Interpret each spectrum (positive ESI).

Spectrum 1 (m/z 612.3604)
strong (>30%): 99.0446 [C5H7O2+]
medium (5-30%): 89.0604 [C4H9O2+] 99.0810 [C6H11O+] 133.0862 [C6H13O3+] 357.1913
weak (<5%): 81.0706 [C6H9+] 87.0448 [C4H7O2+] 143.1071 177.1125 391.2320
Assignment: C28H54NO13+; most likely C28H50O13 as [M+NH4]+. No structure assigned. Likely class: Carboxylic acids and derivatives. Estimated probability 0.99. Observed at 281 s.

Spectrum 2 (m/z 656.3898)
strong (>30%): 99.0447 [C5H7O2+]
medium (5-30%): 89.0604 [C4H9O2+] 99.0809 [C6H11O+] 133.0862 [C6H13O3+] 357.1910 [C18H29O7+]
weak (<5%): 81.0706 87.0447 [C4H7O2+] 143.0706 177.1127 435.2602
Assignment: C30H58NO14+; most likely C30H54O14 as [M+NH4]+. No structure assigned. Estimated probability 0.99. Observed at 281 s.

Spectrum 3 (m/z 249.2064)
strong (>30%): 115.1122 [C7H15O+ loss of C6H14O3] 117.0915 [C6H13O2+ loss of C7H16O2] 173.1540 [C10H21O2+ loss of C3H8O2]
medium (5-30%): 93.0706 [C7H9+ loss of C6H20O4] 97.1018 [C7H13+ loss of C6H16O4] 107.0861 [C8H11+ loss of C5H18O4] 119.0859 [C9H11+ loss of C4H18O4] 121.1017 [C9H13+ loss of C4H16O4] 122.1095 145.1014 161.0965 189.1274 203.1436 231.1378
Assignment: C13H29O4+; most likely C13H28O4 as [M+H]+. No structure assigned. Likely class: Organooxygen compounds. Estimated probability 0.97. Observed at 283 s.

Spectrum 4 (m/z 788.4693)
strong (>30%): 99.0447 [C5H7O2+]
medium (5-30%): 89.0604 [C4H9O2+] 133.0861 [C6H13O3+]
weak (<5%): 87.0449 99.0813 143.0708 177.1126 363.2843 613.1304
Assignment: C36H70NO17+; most likely C36H66O17 as [M+NH4]+. No structure assigned. Estimated probability 0.95. Observed at 286 s.

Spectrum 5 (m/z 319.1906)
strong (>30%): 119.0861 [C9H11+] 121.1017 [C9H13+ loss of C10H14O4] 133.1017 [C10H13+ loss of C9H14O4] 145.1014 [C11H13+ loss of C8H14O4] 163.1120 [C11H15O+ loss of C8H12O3] 283.1701 [C19H23O2+ loss of 2 H2O] 301.1807 [C19H25O3+ loss of H2O] 319.1905 [C19H27O4+ precursor]
medium (5-30%): 81.0705 [C6H9+] 95.0860 [C7H11+] 107.0862 [C8H11+] 157.1011 [C12H13+ loss of C7H14O4] 273.1858 [C18H25O2+ loss of CH2O2] 301.1442
Assignment: Ion formula C19H27O4+; adduct and structure open. Estimated probability 1.00. Observed at 286 s.

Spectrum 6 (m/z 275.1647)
strong (>30%): 95.0859 [C7H11+ loss of C10H12O3] 141.0912 [C8H13O2+ loss of C9H10O] 257.1552 [C17H21O2+ loss of H2O] 275.1637 [C17H23O3+ precursor]
medium (5-30%): 93.0705 [C7H9+ loss of C10H14O3] 119.0860 [C9H11+ loss of C8H12O3] 145.1019 [C11H13+ loss of C6H10O3] 159.1173 [C12H15+ loss of C5H8O3] 171.1174 [C13H15+ loss of C4H8O3] 173.1331 [C13H17+ loss of C4H6O3] 215.1074 [C14H15O2+ loss of C3H8O] 215.1428 243.1390 [C16H19O2+ loss of CH4O] 257.1177
Assignment: Ion formula C17H23O3+; adduct and structure open. Estimated probability 1.00. Observed at 288 s.

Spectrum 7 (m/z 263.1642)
strong (>30%): 91.0548 [C7H7+ loss of C9H16O3] 93.0706 [C7H9+ loss of C9H14O3] 107.0861 [C8H11+ loss of C8H12O3] 117.0703 [C9H9+ loss of C7H14O3] 135.0806 [C9H11O+ loss of C7H12O2] 161.0963 [C11H13O+ loss of C5H10O2] 245.1543 [C16H21O2+ loss of H2O] 263.1642 [C16H23O3+ precursor]
medium (5-30%): 79.0551 [C6H7+ loss of C10H16O3] 95.0861 [C7H11+ loss of C9H12O3] 105.0702 [C8H9+ loss of C8H14O3] 133.1010 [C10H13+ loss of C6H10O3] 136.0884 217.1594 [C15H21O+ loss of CH2O2]
Assignment: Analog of 8-[3-oxo-2-[(E)-pent-2-enyl]cyclopenten-1-yl]octanoic acid (CCC=CCC1=C(CCCCCCCC(=O)O)CCC1=O); mass difference -30.0470, -C2H6. Likely C16H22O3, observed as [M+H]+. The formula is firmer than the structure. Observed at 288 s.

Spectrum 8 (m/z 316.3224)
strong (>30%): 316.3216 [C19H42NO2+ precursor]
medium (5-30%): 88.0764 106.0868
weak (<5%): 85.1020 [C6H13+] 93.0707 [C7H9+] 95.0864 [C7H11+] 102.0920 107.0863 [C8H11+] 109.1018 [C8H13+] 120.1026 123.0807 133.1017 137.0604 298.3114 [C19H40NO+ loss of H2O]
Assignment: Ion formula C19H42NO2+; adduct and structure open. Estimated probability 1.00. Observed at 288 s.

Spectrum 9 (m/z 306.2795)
strong (>30%): 130.1593 [C8H20N+ loss of C12H16O] 177.1277 [C12H17O+ loss of C8H19N] 306.2795 [C20H36NO+ precursor]
weak (<5%): 119.0859 129.0185 135.0806 137.0963 149.1329
Assignment: C20H36NO+; most likely C20H35NO as [M+H]+. No structure assigned. Estimated probability 0.78. Observed at 289 s.
Chance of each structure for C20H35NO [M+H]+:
- 34% 2-tert-butyl-6-[(dibutylamino)methyl]-4-methylphenol, CCCCN(CCCC)Cc1cc(C)cc(C(C)(C)C)c1O
- 4% 2-tert-butyl-4-[(dibutylamino)methyl]-6-methylphenol, CCCCN(CCCC)Cc1cc(C)c(O)c(C(C)(C)C)c1
- 62% other

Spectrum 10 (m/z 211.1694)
strong (>30%): 137.0963 [C9H13O+ loss of C4H10O]
medium (5-30%): 95.0861 [C7H11+ loss of C6H12O2] 97.0654 [C6H9O+ loss of C7H14O] 109.1017 [C8H13+ loss of C5H10O2] 123.0809 [C8H11O+ loss of C5H12O] 211.1691 [C13H23O2+ precursor]
weak (<5%): 81.0707 95.0497 [C6H7O+ loss of C7H16O] 107.0861 [C8H11+ loss of C5H12O2] 109.0653 119.0861 151.1119 175.1483 193.1592
Assignment: Ion formula C13H23O2+; adduct and structure open. Estimated probability 1.00. Observed at 290 s.

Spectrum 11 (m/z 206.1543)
strong (>30%): 133.0651 [C9H9O+ loss of C4H11N] 206.1543 [C13H20NO+ precursor]
medium (5-30%): 100.0763 [C5H10NO+ loss of C8H10] 119.0496 [C8H7O+ loss of C5H13N]
weak (<5%): 105.0704 [C8H9+ loss of C5H11NO]
Assignment: C13H20NO+; most likely C13H19NO as [M+H]+. No structure assigned. Estimated probability 0.99. Observed at 292 s.

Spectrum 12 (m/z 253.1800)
strong (>30%): 93.0704 [C7H9+ loss of C8H16O3] 95.0861 [C7H11+ loss of C8H14O3] 107.0860 [C8H11+ loss of C7H14O3] 109.1016 [C8H13+ loss of C7H12O3] 119.0859 [C9H11+ loss of C6H14O3] 121.1016 [C9H13+ loss of C6H12O3] 133.1015 [C10H13+ loss of C5H12O3] 159.1168 [C12H15+ loss of C3H10O3] 175.1484 [C13H19+ loss of C2H6O3] 177.1276 [C12H17O+ loss of C3H8O2] 193.1227 [C12H17O2+ loss of C3H8O] 199.1485 [C15H19+ loss of 3 H2O] 217.1590 [C15H21O+ loss of 2 H2O] 235.1695 [C15H23O2+ loss of H2O]
Assignment: Ion formula C15H25O3+; adduct and structure open. Estimated probability 1.00. Observed at 297 s.

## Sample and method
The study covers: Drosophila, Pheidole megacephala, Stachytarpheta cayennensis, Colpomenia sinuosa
MS platform: Q Exactive
Preparation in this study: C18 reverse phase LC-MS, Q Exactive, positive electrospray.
Sample metadata: latitude and longitude as deposited: 21.64 N, 158.07 W; material: seawater dissolved organic matter; method: C18 reverse phase, positive mode, Q Exactive; extract: methanol (100%)
Project: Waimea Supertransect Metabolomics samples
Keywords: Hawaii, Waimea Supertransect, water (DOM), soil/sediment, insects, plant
